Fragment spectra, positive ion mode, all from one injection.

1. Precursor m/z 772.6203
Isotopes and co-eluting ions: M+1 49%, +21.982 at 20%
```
[187.081, 0.01]
[186.078, 0.05]
[185.077, 0.07]
[184.073, 1.00] = C5H15NO4P+
[124.999, 0.03]
[104.107, 0.01]
[92.009, 0.02]
[86.096, 0.07] = C5H12N+
[60.081, 0.02]
```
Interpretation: Level 3: PC O-36:2 | C44H86NO7P | [M+H]+. Elutes at 20.6 min. Energy setting: 30.

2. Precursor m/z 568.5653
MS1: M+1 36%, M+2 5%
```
[568.565, 0.70] = C36H74NO3+ (precursor)
[330.337, 0.05]
[312.325, 1.00] = C20H42NO+
[311.294, 0.04]
[284.296, 0.03]
[283.262, 0.83] = C18H35O2+
[282.277, 0.05]
[102.091, 0.04]
[92.009, 0.07]
[88.075, 0.05]
```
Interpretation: Composition C36H74NO3+; not identified further. Likely class: Fatty Acyls. Elutes at 20.6 min. Energy setting: 30.

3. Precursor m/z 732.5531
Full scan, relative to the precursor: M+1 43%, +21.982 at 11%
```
[591.534, 0.42] = C38H71O4+
[184.073, 1.00] = C5H15NO4P+
[109.101, 0.07] = C8H13+
[95.086, 0.09] = C7H11+
[92.009, 0.11]
[86.096, 0.09] = C5H12N+
[83.085, 0.08] = C6H11+
[81.070, 0.09] = C6H9+
[69.070, 0.08] = C5H9+
[57.070, 0.08] = C4H9+
```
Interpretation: Composition C40H79NO8P+; not identified further. Likely class: Glycerophospholipids. Elutes at 20.7 min. Energy setting: 30.

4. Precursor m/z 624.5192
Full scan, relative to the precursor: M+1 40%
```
[353.267, 0.44] = C21H37O4+
[237.221, 0.06] = C16H29O+
[135.116, 0.07] = C10H15+
[121.101, 0.08] = C9H13+
[97.101, 0.08] = C7H13+
[95.085, 0.09] = C7H11+
[88.112, 1.00]
[83.085, 0.07] = C6H11+
[81.070, 0.08] = C6H9+
[69.070, 0.08] = C5H9+
```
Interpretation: Composition C37H70NO6+; not identified further. Likely class: Glycerolipids. Elutes at 20.7 min. Energy setting: 30.

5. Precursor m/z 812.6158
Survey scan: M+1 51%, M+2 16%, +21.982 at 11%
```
[184.073, 1.00] = C5H15NO4P+
[124.999, 0.03]
[86.096, 0.08] = C5H12N+
[60.081, 0.02]
```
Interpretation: [M+H]+ of PC 38:3, C46H86NO8P. Elutes at 20.7 min. Energy setting: 30.

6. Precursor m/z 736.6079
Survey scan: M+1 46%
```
[547.471, 0.28] = C35H63O4+
[465.355, 1.00] = C28H49O5+
[237.221, 0.15] = C16H29O+
[173.117, 0.16] = C9H17O3+
[135.117, 0.12] = C10H15+
[109.101, 0.56] = C8H13+
[83.085, 0.18] = C6H11+
[81.070, 0.18] = C6H9+
[74.096, 0.14]
[67.054, 0.21] = C5H7+
```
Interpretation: Composition C44H82NO7+; not identified further. Likely class: Glycerolipids. Elutes at 20.7 min. Energy setting: 30.

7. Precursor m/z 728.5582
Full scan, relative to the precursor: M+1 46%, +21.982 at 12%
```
[390.274, 0.22]
[339.288, 1.00] = C21H39O3+
[292.299, 0.14] = C20H38N+
[121.101, 0.11] = C9H13+
[109.101, 0.11] = C8H13+
[97.101, 0.11] = C7H13+
[95.085, 0.17] = C7H11+
[83.085, 0.13] = C6H11+
[81.070, 0.16] = C6H9+
[69.070, 0.15] = C5H9+
```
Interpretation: C41H79NO7P+; most likely C41H78NO7P as [M+H]+. No structure assigned. Likely class: Glycerophospholipids. Elutes at 20.7 min. Energy setting: 30.

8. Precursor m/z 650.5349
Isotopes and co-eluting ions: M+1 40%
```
[381.299, 0.80] = C23H41O4+
[379.285, 0.82]
[353.267, 1.00] = C21H37O4+
[135.117, 0.31] = C10H15+
[123.117, 0.30] = C9H15+
[121.102, 0.47] = C9H13+
[95.085, 0.50] = C7H11+
[88.112, 0.66]
[81.070, 0.65] = C6H9+
[67.054, 0.37] = C5H7+
```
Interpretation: Composition C39H72NO6+; not identified further. Likely class: Glycerolipids. Elutes at 20.7 min. Energy setting: 30.

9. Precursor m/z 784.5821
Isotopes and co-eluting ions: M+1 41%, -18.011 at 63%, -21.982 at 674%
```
[601.509, 0.35]
[579.534, 0.17] = C37H71O4+
[264.269, 0.22]
[184.073, 0.34]
[146.981, 1.00] = C2H5NaO4P+
[143.830, 0.09]
[95.085, 0.10] = C7H11+
[86.096, 0.25] = C5H12N+
[81.069, 0.09] = C6H9+
[57.070, 0.12]
```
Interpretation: Level 3: C42H84NO8P | [M+Na]+ | PC 34:0 or isomer. Compound class: phosphatidylcholine. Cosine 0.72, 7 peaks. Elutes at 20.7 min. Energy setting: 30.

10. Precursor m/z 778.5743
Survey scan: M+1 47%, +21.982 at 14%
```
[392.291, 0.26] = C20H43NO4P+
[387.288, 1.00] = C25H39O3+
[348.349, 0.23]
[294.316, 0.26]
[107.085, 0.25] = C8H11+
[95.085, 0.36] = C7H11+
[93.070, 0.30] = C7H9+
[81.070, 0.36] = C6H9+
[79.054, 0.24] = C6H7+
[67.054, 0.38] = C5H7+
```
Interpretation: C45H81NO7P+; most likely C45H80NO7P as [M+H]+. No structure assigned. Likely class: Glycerophospholipids. Elutes at 20.7 min. Energy setting: 30.

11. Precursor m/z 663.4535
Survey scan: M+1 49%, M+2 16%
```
[607.387, 0.10]
[551.327, 0.38] = C34H48O4P+
[495.266, 1.00] = C30H40O4P+
[495.205, 0.09]
[472.874, 0.09]
[439.201, 0.53] = C26H32O4P+
[425.869, 0.07]
[383.140, 0.17] = C22H24O4P+
[92.009, 0.15]
[88.112, 0.07]
```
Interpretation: Neutral formula C42H63O4P ([M+H]+); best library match Tris(2,4-di-tert-butylphenyl)phosphate, SMILES CC(C)(C)c1ccc(OP(=O)(Oc2ccc(C(C)(C)C)cc2C(C)(C)C)Oc2ccc(C(C)(C)C)cc2C(C)(C)C)c(C(C)(C)C)c1. Belongs to Organic acids and derivatives > Organic phosphoric acids and derivatives. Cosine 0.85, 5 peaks. Elutes at 20.7 min. Energy setting: 30.

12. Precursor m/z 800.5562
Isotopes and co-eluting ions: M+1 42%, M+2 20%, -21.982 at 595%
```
[715.247, 0.09]
[683.133, 0.11]
[630.042, 0.10]
[184.073, 1.00]
[164.008, 0.09] = C2H8NNaO4P+
[120.966, 0.17]
[86.096, 0.09] = C5H12N+
[80.093, 0.08]
[67.992, 0.08]
[65.041, 0.08]
```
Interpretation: Composition C45H80NNaO7P+; not identified further. Likely class: Glycerophospholipids. This ion alone may not settle the call. Elutes at 20.8 min. Energy setting: 30.

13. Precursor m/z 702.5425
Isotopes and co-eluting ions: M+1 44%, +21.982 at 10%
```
[364.259, 0.24] = C18H39NO4P+
[339.288, 1.00] = C21H39O3+
[311.257, 0.36] = C19H35O3+
[266.283, 0.17] = C18H36N+
[121.101, 0.16] = C9H13+
[97.101, 0.13] = C7H13+
[95.085, 0.18] = C7H11+
[83.085, 0.17] = C6H11+
[81.070, 0.16] = C6H9+
[69.070, 0.17] = C5H9+
```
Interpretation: Composition C39H77NO7P+; not identified further. Likely class: Glycerophospholipids. Elutes at 20.8 min. Energy setting: 30.

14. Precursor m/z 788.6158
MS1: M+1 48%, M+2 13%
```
[184.073, 1.00] = C5H15NO4P+
[124.999, 0.03]
[86.096, 0.08] = C5H12N+
[60.081, 0.02]
```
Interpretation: [M+H]+ of PC 36:1, C44H86NO8P. Elutes at 20.8 min. Energy setting: 30.

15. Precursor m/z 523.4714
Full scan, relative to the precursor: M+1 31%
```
[523.470, 0.67] = C33H63O4+ (precursor)
[123.117, 0.25] = C9H15+
[109.101, 0.41] = C8H13+
[95.085, 0.91] = C7H11+
[85.101, 0.59] = C6H13+
[83.085, 0.38] = C6H11+
[81.069, 0.39] = C6H9+
[71.085, 0.94] = C5H11+
[69.070, 0.24] = C5H9+
[57.070, 1.00] = C4H9+
```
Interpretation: C33H63O4+; most likely C33H64O5 as [M+H-H2O]+. No structure assigned. Likely class: Glycerolipids. Elutes at 20.8 min. Energy setting: 30.

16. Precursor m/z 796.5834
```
[655.562, 0.22]
[184.073, 1.00] = C5H15NO4P+
[119.085, 0.04] = C9H11+
[95.085, 0.06] = C7H11+
[91.054, 0.04] = C7H7+
[86.096, 0.07] = C5H12N+
[81.070, 0.06] = C6H9+
[71.085, 0.05] = C5H11+
[67.054, 0.05] = C5H7+
[57.070, 0.05] = C4H9+
```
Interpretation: Composition C45H83NO8P+; not identified further. Likely class: Glycerophospholipids. Elutes at 20.8 min. Energy setting: 30.

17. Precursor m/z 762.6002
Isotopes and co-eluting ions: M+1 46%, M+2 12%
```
[184.073, 1.00] = C5H15NO4P+
[125.000, 0.03]
[86.096, 0.07] = C5H12N+
[60.081, 0.02]
```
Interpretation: [M+H]+ of PC 34:0, C42H84NO8P. Elutes at 20.8 min. Energy setting: 30.

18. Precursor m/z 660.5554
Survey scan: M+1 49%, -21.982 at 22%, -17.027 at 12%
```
[339.288, 1.00] = C21H39O3+
[313.273, 0.65] = C19H37O3+
[203.180, 0.38] = C15H23+
[135.117, 0.28] = C10H15+
[131.085, 0.31] = C10H11+
[97.101, 0.31] = C7H13+
[95.085, 0.50] = C7H11+
[81.070, 0.50] = C6H9+
[67.054, 0.32] = C5H7+
[57.070, 0.31] = C4H9+
```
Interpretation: C41H74NO5+; most likely C41H70O5 as [M+NH4]+. No structure assigned. Likely class: Glycerolipids. Elutes at 20.8 min. Energy setting: 30.

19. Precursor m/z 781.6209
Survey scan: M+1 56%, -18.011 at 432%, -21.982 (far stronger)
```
[722.545, 0.44] = C40H78NNaO6P+ (loss of C3H9N)
[649.687, 0.10]
[598.554, 1.00] = C40H72NO2+
[494.082, 0.10]
[146.981, 0.50] = C2H5NaO4P+
[92.008, 0.40]
[86.096, 0.42] = C5H12N+
[85.101, 0.12] = C6H13+
[57.070, 0.15] = C4H9+
[57.034, 0.10] = C3H5O+
```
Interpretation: C43H87N2NaO6P+; most likely C43H87N2O6P as [M+Na]+. No structure assigned. Likely class: Sphingolipids. Elutes at 20.9 min. Energy setting: 30.

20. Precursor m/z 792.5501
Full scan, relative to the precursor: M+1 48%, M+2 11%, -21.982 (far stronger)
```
[749.503, 0.11]
[651.529, 1.00] = C41H72NaO4+
[629.546, 0.15] = C39H74NaO4+
[341.303, 0.18]
[186.078, 0.11]
[185.077, 0.13]
[184.073, 0.50]
[164.007, 0.93] = C2H8NNaO4P+
[120.966, 0.89]
[95.086, 0.10] = C7H11+
```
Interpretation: Composition C43H80NNaO8P+; not identified further. Likely class: Glycerophospholipids. Elutes at 20.9 min. Energy setting: 30.

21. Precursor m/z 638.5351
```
[547.468, 0.18]
[367.284, 1.00] = C22H39O4+
[135.116, 0.21] = C10H15+
[121.102, 0.18] = C9H13+
[102.128, 0.69]
[95.085, 0.15] = C7H11+
[88.112, 0.40]
[83.085, 0.16] = C6H11+
[81.070, 0.14] = C6H9+
[57.033, 0.16] = C3H5O+
```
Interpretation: Composition C38H72NO6+; not identified further. Likely class: Glycerolipids. Elutes at 20.9 min. Energy setting: 30.

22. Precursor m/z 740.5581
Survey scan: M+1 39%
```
[363.291, 0.54] = C26H37N+•
[349.271, 0.63]
[184.074, 0.75]
[121.102, 0.72] = C9H13+
[109.101, 0.82] = C8H13+
[107.086, 0.62] = C8H11+
[95.086, 0.64] = C7H11+
[93.070, 0.96] = C7H9+
[81.070, 1.00] = C6H9+
[67.054, 0.61] = C5H7+
```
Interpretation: Level 3: PC O-34:4 | C42H78NO7P | [M+H]+. Elutes at 20.9 min. Energy setting: 30.

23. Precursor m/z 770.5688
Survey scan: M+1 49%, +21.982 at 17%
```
[629.549, 0.62] = C41H73O4+
[341.305, 1.00] = C21H41O3+
[107.085, 0.18] = C8H11+
[95.085, 0.34] = C7H11+
[93.070, 0.24] = C7H9+
[85.101, 0.20] = C6H13+
[81.070, 0.29] = C6H9+
[71.085, 0.27] = C5H11+
[67.054, 0.18] = C5H7+
[57.070, 0.31] = C4H9+
```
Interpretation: Composition C43H81NO8P+; not identified further. Likely class: Glycerophospholipids. Elutes at 20.9 min. Energy setting: 30.

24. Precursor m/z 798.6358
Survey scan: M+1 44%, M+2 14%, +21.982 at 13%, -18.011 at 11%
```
[784.066, 0.03]
[645.155, 0.03]
[519.879, 0.03]
[355.146, 0.03]
[184.073, 1.00] = C5H15NO4P+
[144.947, 0.03]
[92.011, 0.08]
[92.005, 0.03]
[86.096, 0.10] = C5H12N+
[60.931, 0.03]
```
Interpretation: Level 3: PC O-38:3 | C46H88NO7P | [M+H]+. Sum composition; the individual chains are not resolved. Elutes at 21.0 min. Energy setting: 30.

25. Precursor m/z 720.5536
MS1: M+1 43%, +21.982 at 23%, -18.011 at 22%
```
[579.535, 1.00] = C37H71O4+
[184.073, 0.11] = C5H15NO4P+
[109.101, 0.11] = C8H13+
[95.085, 0.21] = C7H11+
[92.011, 0.22]
[85.101, 0.23] = C6H13+
[83.085, 0.14] = C6H11+
[81.070, 0.15] = C6H9+
[71.085, 0.22] = C5H11+
[57.070, 0.35] = C4H9+
```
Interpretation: Composition C39H79NO8P+; not identified further. Likely class: Glycerophospholipids. Elutes at 21.0 min. Energy setting: 30.

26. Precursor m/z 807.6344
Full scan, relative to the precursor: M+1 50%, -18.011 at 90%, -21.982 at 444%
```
[748.563, 0.30]
[624.567, 1.00] = C40H75NNaO2+
[517.945, 0.05]
[313.159, 0.04]
[272.004, 0.05]
[184.073, 0.07]
[146.981, 0.38] = C2H5NaO4P+
[95.085, 0.05] = C7H11+
[92.009, 0.09]
[86.096, 0.37] = C5H12N+
```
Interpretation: [M+Na]+ of SM 40:2;O2, C45H89N2O6P. Elutes at 21.0 min. Energy setting: 30.

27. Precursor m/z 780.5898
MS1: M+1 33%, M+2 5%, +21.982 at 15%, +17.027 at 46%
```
[391.320, 1.00] = C25H43O3+
[390.273, 0.24]
[292.299, 0.23] = C20H38N+
[184.074, 0.21] = C5H15NO4P+
[135.117, 0.19] = C10H15+
[121.101, 0.22] = C9H13+
[107.085, 0.19] = C8H11+
[95.085, 0.39] = C7H11+
[81.070, 0.42] = C6H9+
[67.054, 0.37] = C5H7+
```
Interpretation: Composition C45H83NO7P+; not identified further. Likely class: Glycerophospholipids. Elutes at 21.0 min. Energy setting: 30.

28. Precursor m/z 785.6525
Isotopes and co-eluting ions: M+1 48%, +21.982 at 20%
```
[184.073, 1.00] = C5H15NO4P+
[124.999, 0.03]
[104.107, 0.01]
[86.096, 0.08] = C5H12N+
[60.081, 0.02]
```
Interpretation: SM 40:2;O2, C45H89N2O6P, [M+H]+; sphingomyelin by its class-specific fragments. Elutes at 21.0 min. Energy setting: 30.

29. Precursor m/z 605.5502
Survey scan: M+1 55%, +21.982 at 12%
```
[605.545, 0.92] = C39H73O4+ (precursor)
[135.117, 0.52] = C10H15+
[109.101, 0.66] = C8H13+
[95.085, 1.00] = C7H11+
[85.101, 0.66] = C6H13+
[83.085, 0.59] = C6H11+
[81.069, 0.95] = C6H9+
[71.085, 0.75] = C5H11+
[67.054, 0.66] = C5H7+
[57.070, 0.97] = C4H9+
```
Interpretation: Composition C39H73O4+; not identified further. Likely class: Glycerolipids. Elutes at 21.0 min. Energy setting: 30.

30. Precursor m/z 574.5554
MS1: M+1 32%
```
[280.263, 0.12] = C18H34NO+
[262.252, 1.00] = C18H32N+
[250.253, 0.09] = C17H32N+
[92.008, 0.12]
[80.922, 0.05]
[78.957, 0.04]
```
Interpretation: Composition C38H72NO2+; not identified further. Likely class: Fatty Acyls. Elutes at 21.2 min. Energy setting: 30.

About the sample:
Organism: Mus musculus
Instrument: Thermo Q Exactive Orbitrap
Time: 96 h
Dose: 100 uM
Genotype: Bckdha knockout
Strain: 3T3-L1
Treatment: iso-FA 16:0[D7] tracer
Material: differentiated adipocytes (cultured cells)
Cobalamin: 500 nM
Study: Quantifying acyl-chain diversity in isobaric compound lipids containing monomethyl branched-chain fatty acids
